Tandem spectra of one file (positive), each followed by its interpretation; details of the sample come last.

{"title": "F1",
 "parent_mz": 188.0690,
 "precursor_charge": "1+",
 "ions": [[117.0751,5],[118.0643,8,"C8H8N+ (C3H2O2 lost)"],[144.0826,6,"C10H10N+ (CO2 lost)"],[146.0598,37,"C9H8NO+ (C2H2O lost)"],[146.0872,5],[151.0755,6],[164.0490,4],[171.0654,5],[171.1019,4],[188.0708,100,"precursor"]]}
Result: Ion formula C11H10NO2+; adduct and structure open. (p = 0.94). It comes off at 1.1 min.

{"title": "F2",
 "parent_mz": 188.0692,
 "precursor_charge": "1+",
 "ions": [[84.0481,3],[115.0554,4,"C9H7+ (C2H3NO2 lost)"],[118.0652,9,"C8H8N+ (C3H2O2 lost)"],[126.0916,12],[144.0792,13,"C10H10N+ (CO2 lost)"],[144.1021,5],[146.0602,34,"C9H8NO+ (C2H2O lost)"],[147.0632,5],[170.0631,4],[188.0696,100,"precursor"]]}
Result: Ion formula C11H10NO2+; adduct and structure open. (p = 0.95). It comes off at 1.1 min.

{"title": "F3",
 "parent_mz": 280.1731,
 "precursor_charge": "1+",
 "ions": [[113.0593,100,"C6H9O2+"],[114.0616,9],[115.0668,7],[137.0254,5],[227.1267,9,"C12H19O4+ (2 H2O + NH3 lost)"],[245.1378,13,"C12H21O5+ (H2O + NH3 lost)"],[259.0544,5],[263.1194,8],[263.1480,66,"C12H23O6+ (NH3 lost)"],[264.1544,9]]}
Result: Likely formula C12H22O6 ([M+NH4]+, ion C12H26NO6+). (p = 0.94). It comes off at 3.0 min.
Ranked candidates for C12H22O6 [M+NH4]+: C=C(C)C(=O)OCCOCCOCCOCCO 15% | CC=CC(=O)OCCOCCOCCOCCO 8% | O=C(OCCOCCOCCOCCO)C1CC1 (in silico) 5% | CC(=O)CCCC(=O)OCCOCCOCCO (in silico) 3% | none of these 69%

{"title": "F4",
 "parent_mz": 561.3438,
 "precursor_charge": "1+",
 "ions": [[89.0586,33,"C4H9O2+"],[103.0756,100,"C5H11O2+"],[117.0928,8,"C6H13O2+"],[133.0862,60,"C6H13O3+"],[147.1012,89,"C7H15O3+"],[175.0968,8,"C8H15O4+"],[177.1119,44,"C8H17O4+"],[191.1267,23,"C9H19O4+"],[221.1372,16,"C10H21O5+"],[561.3491,83,"precursor"]]}
Result: Likely formula C25H52O13 ([M+H]+, ion C25H53O13+). Class: Organooxygen compounds. (p = 0.95). It comes off at 3.1 min.
Ranked candidates for C25H52O13 [M+H]+: COCCOCCOCCOCCOCCOCCOCCOCCOCCOCCOCCOCCO 30% | none of these 70%

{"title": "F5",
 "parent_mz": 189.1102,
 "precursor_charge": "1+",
 "ions": [[97.1013,12,"C7H13+ (C2H4O4 lost)"],[99.0761,4],[107.0864,10,"C8H11+ (CH6O4 lost)"],[125.0958,29,"C8H13O+ (CH2O2 + H2O lost)"],[126.0977,4],[135.0807,7,"C9H11O+ (3 H2O lost)"],[154.0961,4],[171.1026,9,"C9H15O3+ (H2O lost)"],[172.1009,5],[189.1113,100,"precursor"]]}
Result: C9H16O4, [M+H]+: Azelaic acid or an isomer (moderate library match). O=C(O)CCCCCCCC(=O)O. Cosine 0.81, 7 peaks. It comes off at 3.1 min.

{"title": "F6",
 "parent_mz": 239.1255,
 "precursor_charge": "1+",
 "ions": [[99.0806,3],[105.0332,23,"C7H5O+"],[106.0361,3],[117.0913,33,"C6H13O2+"],[118.0926,3],[123.0427,1],[162.8698,1],[163.0751,100,"C10H11O2+ (C3H8O2 lost)"],[164.0791,11],[239.1274,6,"precursor"]]}
Result: Likely formula C13H18O4 ([M+H]+, ion C13H19O4+). Class: Benzene and substituted derivatives. (p = 0.98). It comes off at 4.1 min.
Ranked candidates for C13H18O4 [M+H]+: 1-(2-hydroxypropoxy)propan-2-yl benzoate, CC(O)COCC(C)OC(=O)c1ccccc1 30% | 3-(3-hydroxypropoxy)propyl benzoate, O=C(OCCCOCCCO)c1ccccc1 12% | 2-(2-hydroxypropoxy)propyl benzoate, CC(O)COC(C)COC(=O)c1ccccc1 6% | 1-(1-hydroxypropan-2-yloxy)propan-2-yl benzoate, CC(CO)OCC(C)OC(=O)c1ccccc1 6% | 2-(1-hydroxypropan-2-yloxy)propyl benzoate, CC(CO)OC(C)COC(=O)c1ccccc1 3% | none of these 43%

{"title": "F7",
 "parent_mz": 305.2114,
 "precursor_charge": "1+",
 "ions": [[97.0989,11],[113.0600,31,"C6H9O2+"],[114.0812,10],[123.0395,9],[137.0954,7,"C9H13O+"],[204.0962,7],[229.1823,10,"C13H25O3+ (C6H4 lost)"],[287.2031,100,"C19H27O2+ (H2O lost)"],[288.2068,38],[305.2108,22,"precursor"]]}
Result: Ion formula C19H29O3+; adduct and structure open. (p = 0.98). It comes off at 5.0 min.

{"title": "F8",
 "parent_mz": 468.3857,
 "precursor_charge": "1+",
 "ions": [[89.0598,15],[133.0847,25],[177.1113,23],[257.2460,24,"C16H33O2+"],[283.1750,19,"C12H27O7+"],[284.1809,11],[451.3640,100,"C24H51O7+ (NH3 lost)"],[452.3638,45,"C23H50NO7+ (CH4 lost)"],[466.3844,12],[468.3871,40,"precursor"]]}
Result: Ion formula C24H54NO7+; adduct and structure open. Class: Organooxygen compounds. (p = 0.97). It comes off at 6.7 min.

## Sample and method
Species: Homo sapiens
Mass spectrometer: maXis
Preparation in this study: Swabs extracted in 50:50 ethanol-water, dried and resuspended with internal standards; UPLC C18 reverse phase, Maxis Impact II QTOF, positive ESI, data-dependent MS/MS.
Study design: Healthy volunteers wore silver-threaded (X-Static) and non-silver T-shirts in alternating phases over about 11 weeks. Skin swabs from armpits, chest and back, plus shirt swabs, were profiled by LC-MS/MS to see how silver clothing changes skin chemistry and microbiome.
Sample metadata: time: Week 4; method: reverse phase C18, positive ESI, Maxis Impact II; clinical group: healthy; material: skin swab, chest
Data set: Lululemon clothes study
